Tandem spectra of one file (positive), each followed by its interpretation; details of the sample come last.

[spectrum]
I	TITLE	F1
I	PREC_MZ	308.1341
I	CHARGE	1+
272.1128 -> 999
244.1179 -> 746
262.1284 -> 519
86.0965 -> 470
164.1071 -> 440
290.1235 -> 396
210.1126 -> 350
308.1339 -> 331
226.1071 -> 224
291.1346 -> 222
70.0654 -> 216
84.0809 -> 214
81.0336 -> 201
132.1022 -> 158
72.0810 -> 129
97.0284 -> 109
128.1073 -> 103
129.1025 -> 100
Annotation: Ion C12H22NO8+, likely [M+H]+ of C12H21NO8; structure open. Likely class: Carboxylic acids and derivatives. Retention 0.4 min.
Annotated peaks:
- 70.0654: C4H8N+
- 72.0810: C4H10N+
- 81.0336: C5H5O+
- 84.0809: C5H10N+
- 86.0965: C5H12N+
- 97.0284: C5H5O2+
- 128.1073: C7H14NO+
- 132.1022: C6H14NO2+
- 164.1071: C10H14NO+
- 210.1126: C11H16NO3+
- 226.1071: C11H16NO4+
- 244.1179: C11H18NO5+
- 262.1284: C11H20NO6+
- 272.1128: C12H18NO6+
- 290.1235: C12H20NO7+
- 308.1339: precursor

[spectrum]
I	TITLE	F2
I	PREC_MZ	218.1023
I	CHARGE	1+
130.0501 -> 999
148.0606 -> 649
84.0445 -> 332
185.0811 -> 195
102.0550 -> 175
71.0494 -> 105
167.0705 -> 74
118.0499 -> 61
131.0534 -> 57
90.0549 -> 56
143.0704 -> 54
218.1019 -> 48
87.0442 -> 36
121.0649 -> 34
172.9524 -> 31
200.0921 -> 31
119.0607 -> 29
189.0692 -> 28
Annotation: Ion C9H16NO5+, likely [M+H]+ of C9H15NO5; structure open. Likely class: Carboxylic acids and derivatives. Retention 0.7 min.
Annotated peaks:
- 71.0494: C4H7O+
- 84.0445: C4H6NO+
- 90.0549: C3H8NO2+
- 102.0550: C4H8NO2+
- 118.0499: C4H8NO3+
- 130.0501: C5H8NO3+
- 143.0704: C7H11O3+
- 148.0606: C5H10NO4+
- 218.1019: precursor
Ranked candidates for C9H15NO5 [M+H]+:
- 2-(butanoylamino)pentanedioic acid, CCCC(=O)NC(CCC(=O)O)C(=O)O: 0.42
- something else: 0.58

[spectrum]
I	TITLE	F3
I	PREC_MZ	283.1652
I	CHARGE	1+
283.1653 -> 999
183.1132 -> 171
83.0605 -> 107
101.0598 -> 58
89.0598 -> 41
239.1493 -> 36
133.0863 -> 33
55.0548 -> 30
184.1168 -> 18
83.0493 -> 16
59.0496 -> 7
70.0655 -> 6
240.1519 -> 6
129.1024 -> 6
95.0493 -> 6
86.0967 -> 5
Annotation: Ion formula probably C14H23N2O4+. Another ion of the same compound would help confirm this. Retention 1.0 min.
Annotated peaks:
- 55.0548: C4H7+
- 59.0496: C3H7O+
- 83.0493: C5H7O+
- 83.0605: C4H7N2+
- 101.0598: C5H9O2+
- 183.1132: C9H15N2O2+
- 283.1653: precursor

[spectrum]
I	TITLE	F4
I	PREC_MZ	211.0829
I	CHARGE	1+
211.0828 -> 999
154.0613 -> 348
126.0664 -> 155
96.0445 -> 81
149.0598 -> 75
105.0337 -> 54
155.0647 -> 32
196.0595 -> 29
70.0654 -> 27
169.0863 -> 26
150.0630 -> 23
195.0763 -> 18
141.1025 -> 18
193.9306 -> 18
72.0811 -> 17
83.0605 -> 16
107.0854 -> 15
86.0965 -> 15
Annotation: Ion C8H11N4O3+, likely [M+H]+ of C8H10N4O3; structure open. Likely class: Imidazopyrimidines. Retention 1.3 min.
Annotated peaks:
- 70.0654: C4H8N+
- 83.0605: C4H7N2+
- 96.0445: C5H6NO+
- 126.0664: C5H8N3O+
- 154.0613: C6H8N3O2+
- 211.0828: precursor
Ranked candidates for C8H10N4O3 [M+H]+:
- 1,3,7-trimethyluric acid, Cn1c(=O)c2c(nc(O)n2C)n(C)c1=O: 0.41
- 1,7,9-trimethyl-3H-purine-2,6,8-trione, Cn1c(=O)[nH]c2c(c1=O)n(C)c(=O)n2C: 0.12
- 1,3,9-trimethyluric acid, Cn1c(=O)c2[nH]c(=O)n(C)c2n(C)c1=O: 0.10
- something else: 0.37

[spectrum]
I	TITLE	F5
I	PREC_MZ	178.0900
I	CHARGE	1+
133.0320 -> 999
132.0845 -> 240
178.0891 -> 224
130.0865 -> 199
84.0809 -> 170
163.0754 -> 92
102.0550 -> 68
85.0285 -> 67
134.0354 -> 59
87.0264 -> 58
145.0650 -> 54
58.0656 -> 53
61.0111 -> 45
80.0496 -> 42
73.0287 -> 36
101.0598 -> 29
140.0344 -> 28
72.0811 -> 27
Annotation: Ion C7H16NO2S+, likely [M+H]+ of C7H15NO2S; structure open. Likely class: Carboxylic acids and derivatives. Retention 0.4 min.
Annotated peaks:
- 58.0656: C3H8N+
- 61.0111: C2H5S+
- 80.0496: C5H6N+
- 84.0809: C5H10N+
- 85.0285: C4H5O2+
- 87.0264: C4H7S+
- 102.0550: C4H8NO2+
- 130.0865: C6H12NO2+
- 132.0845: C6H14NS+
- 133.0320: C5H9O2S+
- 178.0891: precursor
Ranked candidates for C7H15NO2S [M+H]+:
- 2-(dimethylamino)-4-methylsulfanylbutanoic acid, CSCCC(C(=O)O)N(C)C: 0.35
- 2-(ethylamino)-4-methylsulfanylbutanoic acid, CCNC(CCSC)C(=O)O: 0.06
- something else: 0.59

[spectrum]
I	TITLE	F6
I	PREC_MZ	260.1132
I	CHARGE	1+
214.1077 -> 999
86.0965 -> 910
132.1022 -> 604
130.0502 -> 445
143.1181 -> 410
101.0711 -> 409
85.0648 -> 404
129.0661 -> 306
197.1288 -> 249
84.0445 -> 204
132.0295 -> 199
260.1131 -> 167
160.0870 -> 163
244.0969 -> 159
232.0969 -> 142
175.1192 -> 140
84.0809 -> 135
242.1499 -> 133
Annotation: Ion C11H18NO6+, likely [M+H]+ of C11H17NO6; structure open. Likely class: Carboxylic acids and derivatives. Retention 0.6 min.
Annotated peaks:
- 84.0445: C4H6NO+
- 84.0809: C5H10N+
- 85.0648: C5H9O+
- 86.0965: C5H12N+
- 130.0502: C5H8NO3+
- 132.0295: C4H6NO4+
- 132.1022: C6H14NO2+
- 214.1077: C10H16NO4+
- 260.1131: precursor

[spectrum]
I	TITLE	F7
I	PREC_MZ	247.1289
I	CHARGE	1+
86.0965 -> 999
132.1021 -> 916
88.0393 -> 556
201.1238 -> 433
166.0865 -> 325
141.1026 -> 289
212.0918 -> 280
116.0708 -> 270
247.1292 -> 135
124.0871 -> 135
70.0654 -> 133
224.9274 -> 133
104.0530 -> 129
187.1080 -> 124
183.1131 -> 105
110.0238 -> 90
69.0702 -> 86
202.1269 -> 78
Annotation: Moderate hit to aspartylleucine, CC(C)CC(NC(=O)C(N)CC(=O)O)C(=O)O; C10H18N2O5 as [M+H]+. The formula is firmer than the structure. Compound class: Organic acids and derivatives > Carboxylic acids and derivatives. Retention 0.7 min.
Annotated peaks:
- 69.0702: C5H9+
- 70.0654: C4H8N+
- 86.0965: C5H12N+
- 88.0393: C3H6NO2+
- 110.0238: C5H4NO2+
- 116.0708: C5H10NO2+
- 132.1021: C6H14NO2+
- 141.1026: C7H13N2O+
- 166.0865: C9H12NO2+
- 183.1131: C9H15N2O2+
- 187.1080: C8H15N2O3+
- 201.1238: C9H17N2O3+
- 212.0918: C10H14NO4+
- 247.1292: precursor

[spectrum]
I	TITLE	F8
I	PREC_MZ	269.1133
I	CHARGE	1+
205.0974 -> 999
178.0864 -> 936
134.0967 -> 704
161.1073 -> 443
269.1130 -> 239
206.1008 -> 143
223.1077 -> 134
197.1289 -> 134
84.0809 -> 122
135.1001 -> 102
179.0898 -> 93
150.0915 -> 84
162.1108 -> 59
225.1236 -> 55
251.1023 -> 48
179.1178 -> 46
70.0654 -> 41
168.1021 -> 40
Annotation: Ion C12H17N2O5+, likely [M+H]+ of C12H16N2O5; structure open. Likely class: Carboxylic acids and derivatives. Retention 2.1 min.
Annotated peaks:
- 70.0654: C4H8N+
- 84.0809: C5H10N+
- 134.0967: C9H12N+
- 150.0915: C9H12NO+
- 161.1073: C10H13N2+
- 168.1021: C9H14NO2+
- 178.0864: C10H12NO2+
- 179.1178: C10H15N2O+
- 197.1289: C10H17N2O2+
- 205.0974: C11H13N2O2+
- 223.1077: C11H15N2O3+
- 225.1236: C11H17N2O3+
- 251.1023: C12H15N2O4+
- 269.1130: precursor
Ranked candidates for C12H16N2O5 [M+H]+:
- NC(CCCCn1c(C=O)ccc1C(=O)O)C(=O)O (in silico): 0.18
- something else: 0.82

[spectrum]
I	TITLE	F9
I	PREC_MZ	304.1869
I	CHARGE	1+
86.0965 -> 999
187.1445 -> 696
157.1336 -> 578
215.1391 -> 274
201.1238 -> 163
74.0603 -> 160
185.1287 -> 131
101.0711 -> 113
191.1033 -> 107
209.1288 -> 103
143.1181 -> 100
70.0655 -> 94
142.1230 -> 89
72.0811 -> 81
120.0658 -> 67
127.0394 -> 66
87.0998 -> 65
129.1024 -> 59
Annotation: Ion C13H26N3O5+, likely [M+H]+ of C13H25N3O5; structure open. Likely class: Polypeptides. Retention 0.6 min.
Annotated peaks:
- 70.0655: C4H8N+
- 72.0811: C4H10N+
- 74.0603: C3H8NO+
- 86.0965: C5H12N+
- 101.0711: C4H9N2O+
- 120.0658: C4H10NO3+
- 127.0394: C6H7O3+
- 129.1024: C6H13N2O+
- 142.1230: C8H16NO+
- 143.1181: C7H15N2O+
- 157.1336: C8H17N2O+
- 185.1287: C9H17N2O2+
- 187.1445: C9H19N2O2+
- 191.1033: C7H15N2O4+
- 201.1238: C9H17N2O3+
- 209.1288: C11H17N2O2+
- 215.1391: C10H19N2O3+
Ranked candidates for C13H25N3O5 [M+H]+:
- Ile-Ala-Thr, CCC(C)C(N)C(=O)NC(C)C(=O)NC(C(=O)O)C(C)O: 0.23
- Leu-Ala-Thr, CC(C)CC(N)C(=O)NC(C)C(=O)NC(C(=O)O)C(C)O: 0.06
- something else: 0.71

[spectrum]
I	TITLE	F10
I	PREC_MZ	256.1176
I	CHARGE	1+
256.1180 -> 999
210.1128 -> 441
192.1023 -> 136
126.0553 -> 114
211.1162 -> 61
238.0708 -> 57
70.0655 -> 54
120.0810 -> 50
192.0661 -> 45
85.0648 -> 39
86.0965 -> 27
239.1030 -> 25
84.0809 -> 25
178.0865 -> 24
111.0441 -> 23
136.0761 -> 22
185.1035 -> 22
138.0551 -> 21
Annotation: Ion C12H18NO5+, likely [M+H]+ of C12H17NO5; structure open. Likely class: Carboxylic acids and derivatives. Retention 0.5 min.
Annotated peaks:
- 70.0655: C4H8N+
- 84.0809: C5H10N+
- 85.0648: C5H9O+
- 86.0965: C5H12N+
- 111.0441: C6H7O2+
- 120.0810: C8H10N+
- 126.0553: C6H8NO2+
- 136.0761: C8H10NO+
- 138.0551: C7H8NO2+
- 178.0865: C10H12NO2+
- 192.0661: C10H10NO3+
- 192.1023: C11H14NO2+
- 210.1128: C11H16NO3+
- 256.1180: precursor

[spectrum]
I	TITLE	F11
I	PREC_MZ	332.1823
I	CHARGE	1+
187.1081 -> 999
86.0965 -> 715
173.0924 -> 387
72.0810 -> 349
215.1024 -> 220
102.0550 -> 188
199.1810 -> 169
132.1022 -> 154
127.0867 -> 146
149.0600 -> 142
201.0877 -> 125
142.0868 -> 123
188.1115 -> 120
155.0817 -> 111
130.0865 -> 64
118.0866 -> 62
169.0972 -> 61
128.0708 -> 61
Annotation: Ion C14H26N3O6+, likely [M+H]+ of C14H25N3O6; structure open. Retention 1.0 min.
Annotated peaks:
- 72.0810: C4H10N+
- 86.0965: C5H12N+
- 102.0550: C4H8NO2+
- 118.0866: C5H12NO2+
- 127.0867: C6H11N2O+
- 128.0708: C6H10NO2+
- 130.0865: C6H12NO2+
- 132.1022: C6H14NO2+
- 142.0868: C7H12NO2+
- 149.0600: C9H9O2+
- 155.0817: C7H11N2O2+
- 169.0972: C8H13N2O2+
- 173.0924: C7H13N2O3+
- 187.1081: C8H15N2O3+
- 199.1810: C11H23N2O+
- 201.0877: C8H13N2O4+
- 215.1024: C9H15N2O4+
Ranked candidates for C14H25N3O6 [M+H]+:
- Asp-Val-Val, CC(C)C(NC(=O)C(NC(=O)C(N)CC(=O)O)C(C)C)C(=O)O: 0.15
- something else: 0.85

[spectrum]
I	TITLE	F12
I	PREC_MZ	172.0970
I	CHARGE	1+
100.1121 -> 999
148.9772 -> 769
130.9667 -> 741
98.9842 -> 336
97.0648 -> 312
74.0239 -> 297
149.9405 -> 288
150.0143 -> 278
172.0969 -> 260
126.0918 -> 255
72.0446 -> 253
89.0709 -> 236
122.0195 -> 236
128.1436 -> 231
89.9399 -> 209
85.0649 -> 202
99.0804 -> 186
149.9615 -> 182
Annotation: Composition C8H14NO3+; not identified further. Retention 0.6 min.
Annotated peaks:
- 72.0446: C3H6NO+
- 74.0239: C2H4NO2+
- 85.0649: C5H9O+
- 97.0648: C6H9O+
- 99.0804: C6H11O+
- 100.1121: C6H14N+
- 126.0918: C7H12NO+
- 172.0969: precursor

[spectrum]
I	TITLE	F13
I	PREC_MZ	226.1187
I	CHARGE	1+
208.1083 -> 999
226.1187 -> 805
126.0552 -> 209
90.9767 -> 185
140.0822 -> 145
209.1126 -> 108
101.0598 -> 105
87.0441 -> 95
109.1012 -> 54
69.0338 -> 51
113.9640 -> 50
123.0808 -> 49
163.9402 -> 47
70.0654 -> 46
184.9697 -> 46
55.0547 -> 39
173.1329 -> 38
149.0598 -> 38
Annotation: Ion C10H16N3O3+, likely [M+H]+ of C10H15N3O3; structure open. Retention 1.1 min.
Annotated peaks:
- 69.0338: C4H5O+
- 70.0654: C4H8N+
- 87.0441: C4H7O2+
- 101.0598: C5H9O2+
- 109.1012: C8H13+
- 123.0808: C8H11O+
- 126.0552: C6H8NO2+
- 140.0822: C6H10N3O+
- 208.1083: C10H14N3O2+
- 226.1187: precursor
Ranked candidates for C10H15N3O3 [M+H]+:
- O=C(O)CCCn1nc2n(c1=O)CCCC2: 0.07
- 4-[(4-methoxy-6-methylpyrimidin-2-yl)amino]butanoic acid, COc1cc(C)nc(NCCCC(=O)O)n1: 0.07
- something else: 0.86

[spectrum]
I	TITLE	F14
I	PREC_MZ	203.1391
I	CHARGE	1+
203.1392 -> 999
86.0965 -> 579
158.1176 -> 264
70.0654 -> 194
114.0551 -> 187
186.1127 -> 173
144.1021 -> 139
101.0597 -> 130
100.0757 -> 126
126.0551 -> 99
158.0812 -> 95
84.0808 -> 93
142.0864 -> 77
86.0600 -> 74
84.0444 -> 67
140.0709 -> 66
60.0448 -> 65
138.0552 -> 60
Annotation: Composition C9H19N2O3+; not identified further. Retention 0.4 min.
Annotated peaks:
- 60.0448: C2H6NO+
- 70.0654: C4H8N+
- 84.0444: C4H6NO+
- 84.0808: C5H10N+
- 86.0600: C4H8NO+
- 86.0965: C5H12N+
- 100.0757: C5H10NO+
- 101.0597: C5H9O2+
- 114.0551: C5H8NO2+
- 126.0551: C6H8NO2+
- 140.0709: C7H10NO2+
- 142.0864: C7H12NO2+
- 144.1021: C7H14NO2+
- 158.0812: C7H12NO3+
- 158.1176: C8H16NO2+
- 186.1127: C9H16NO3+
- 203.1392: precursor

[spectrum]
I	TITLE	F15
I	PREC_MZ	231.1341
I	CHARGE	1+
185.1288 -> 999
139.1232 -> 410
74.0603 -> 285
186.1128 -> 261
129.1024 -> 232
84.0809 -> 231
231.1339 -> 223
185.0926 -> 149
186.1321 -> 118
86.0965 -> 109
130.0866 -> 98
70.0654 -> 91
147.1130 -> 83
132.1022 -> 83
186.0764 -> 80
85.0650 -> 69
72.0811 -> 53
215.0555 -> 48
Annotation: Ion C10H19N2O4+, likely [M+H]+ of C10H18N2O4; structure open. Likely class: Carboxylic acids and derivatives. Retention 0.6 min.
Annotated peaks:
- 70.0654: C4H8N+
- 72.0811: C4H10N+
- 74.0603: C3H8NO+
- 84.0809: C5H10N+
- 85.0650: C5H9O+
- 86.0965: C5H12N+
- 129.1024: C6H13N2O+
- 130.0866: C6H12NO2+
- 132.1022: C6H14NO2+
- 139.1232: C8H15N2+
- 147.1130: C6H15N2O2+
- 185.0926: C8H13N2O3+
- 185.1288: C9H17N2O2+
- 186.0764: C8H12NO4+
- 186.1128: C9H16NO3+
- 231.1339: precursor
Ranked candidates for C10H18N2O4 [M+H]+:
- CC(C)C(NN1CCCC1C(=O)O)C(=O)O: 0.11
- something else: 0.89

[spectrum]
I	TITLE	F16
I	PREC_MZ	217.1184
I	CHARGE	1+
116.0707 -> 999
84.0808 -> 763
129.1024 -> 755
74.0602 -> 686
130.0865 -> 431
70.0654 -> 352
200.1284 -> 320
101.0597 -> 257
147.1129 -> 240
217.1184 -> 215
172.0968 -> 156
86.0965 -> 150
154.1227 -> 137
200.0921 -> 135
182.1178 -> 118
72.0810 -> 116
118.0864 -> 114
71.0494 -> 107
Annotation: Ion C9H17N2O4+, likely [M+H]+ of C9H16N2O4; structure open. Likely class: Carboxylic acids and derivatives. Retention 0.4 min.
Annotated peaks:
- 70.0654: C4H8N+
- 71.0494: C4H7O+
- 72.0810: C4H10N+
- 74.0602: C3H8NO+
- 84.0808: C5H10N+
- 86.0965: C5H12N+
- 101.0597: C5H9O2+
- 116.0707: C5H10NO2+
- 118.0864: C5H12NO2+
- 129.1024: C6H13N2O+
- 130.0865: C6H12NO2+
- 147.1129: C6H15N2O2+
- 172.0968: C8H14NO3+
- 200.0921: C9H14NO4+
- 217.1184: precursor

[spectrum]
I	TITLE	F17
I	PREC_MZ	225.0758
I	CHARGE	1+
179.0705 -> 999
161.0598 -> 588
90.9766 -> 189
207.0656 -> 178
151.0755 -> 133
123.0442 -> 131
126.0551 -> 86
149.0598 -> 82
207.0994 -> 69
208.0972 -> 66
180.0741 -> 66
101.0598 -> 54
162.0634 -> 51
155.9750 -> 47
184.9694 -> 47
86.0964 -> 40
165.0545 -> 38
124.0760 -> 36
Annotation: Ion C11H13O5+, likely [M+H]+ of C11H12O5; structure open. Retention 1.7 min.
Annotated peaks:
- 101.0598: C5H9O2+
- 123.0442: C7H7O2+
- 149.0598: C9H9O2+
- 151.0755: C9H11O2+
- 161.0598: C10H9O2+
- 179.0705: C10H11O3+
- 207.0656: C11H11O4+

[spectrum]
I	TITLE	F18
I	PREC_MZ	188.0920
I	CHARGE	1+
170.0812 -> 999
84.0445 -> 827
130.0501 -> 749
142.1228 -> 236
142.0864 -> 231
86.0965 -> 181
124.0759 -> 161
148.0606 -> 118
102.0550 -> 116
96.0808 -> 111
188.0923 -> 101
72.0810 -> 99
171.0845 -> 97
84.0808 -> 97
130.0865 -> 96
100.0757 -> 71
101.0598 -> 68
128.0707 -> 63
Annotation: Composition C8H14NO4+; not identified further. Likely class: Carboxylic acids and derivatives. Retention 0.4 min.
Annotated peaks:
- 72.0810: C4H10N+
- 84.0445: C4H6NO+
- 84.0808: C5H10N+
- 86.0965: C5H12N+
- 96.0808: C6H10N+
- 100.0757: C5H10NO+
- 101.0598: C5H9O2+
- 102.0550: C4H8NO2+
- 124.0759: C7H10NO+
- 128.0707: C6H10NO2+
- 130.0501: C5H8NO3+
- 130.0865: C6H12NO2+
- 142.0864: C7H12NO2+
- 148.0606: C5H10NO4+
- 170.0812: C8H12NO3+
- 188.0923: precursor

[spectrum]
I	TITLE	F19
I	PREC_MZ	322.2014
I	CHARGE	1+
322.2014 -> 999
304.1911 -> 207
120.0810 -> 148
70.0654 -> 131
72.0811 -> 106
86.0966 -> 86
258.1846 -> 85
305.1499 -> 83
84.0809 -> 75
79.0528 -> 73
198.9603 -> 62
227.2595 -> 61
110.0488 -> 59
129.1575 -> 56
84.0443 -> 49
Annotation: Composition C18H28NO4+; not identified further. Retention 0.9 min.
Annotated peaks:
- 70.0654: C4H8N+
- 72.0811: C4H10N+
- 84.0443: C4H6NO+
- 84.0809: C5H10N+
- 86.0966: C5H12N+
- 120.0810: C8H10N+
- 258.1846: C17H24NO+
- 304.1911: C18H26NO3+
- 322.2014: precursor

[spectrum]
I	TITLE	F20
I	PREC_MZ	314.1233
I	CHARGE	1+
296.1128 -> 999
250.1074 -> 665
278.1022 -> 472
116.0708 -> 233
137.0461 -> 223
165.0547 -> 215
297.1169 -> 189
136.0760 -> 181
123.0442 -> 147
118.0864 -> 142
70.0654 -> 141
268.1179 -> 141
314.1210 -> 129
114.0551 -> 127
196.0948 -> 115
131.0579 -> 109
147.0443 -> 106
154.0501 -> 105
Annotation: Ion C14H20NO7+, likely [M+H]+ of C14H19NO7; structure open. Likely class: Carboxylic acids and derivatives. Retention 0.4 min.
Annotated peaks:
- 70.0654: C4H8N+
- 114.0551: C5H8NO2+
- 116.0708: C5H10NO2+
- 118.0864: C5H12NO2+
- 123.0442: C7H7O2+
- 136.0760: C8H10NO+
- 147.0443: C9H7O2+
- 154.0501: C7H8NO3+
- 165.0547: C9H9O3+
- 250.1074: C13H16NO4+
- 268.1179: C13H18NO5+
- 278.1022: C14H16NO5+
- 296.1128: C14H18NO6+
- 314.1210: precursor
Ranked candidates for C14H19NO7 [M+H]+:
- O=C(O)C(Cc1ccc(O)cc1)NCC1(O)OCC(O)C1O (in silico): 0.13
- O=C(O)C(Cc1ccc(O)cc1)NCC(=O)C(O)C(O)CO (in silico): 0.06
- something else: 0.81
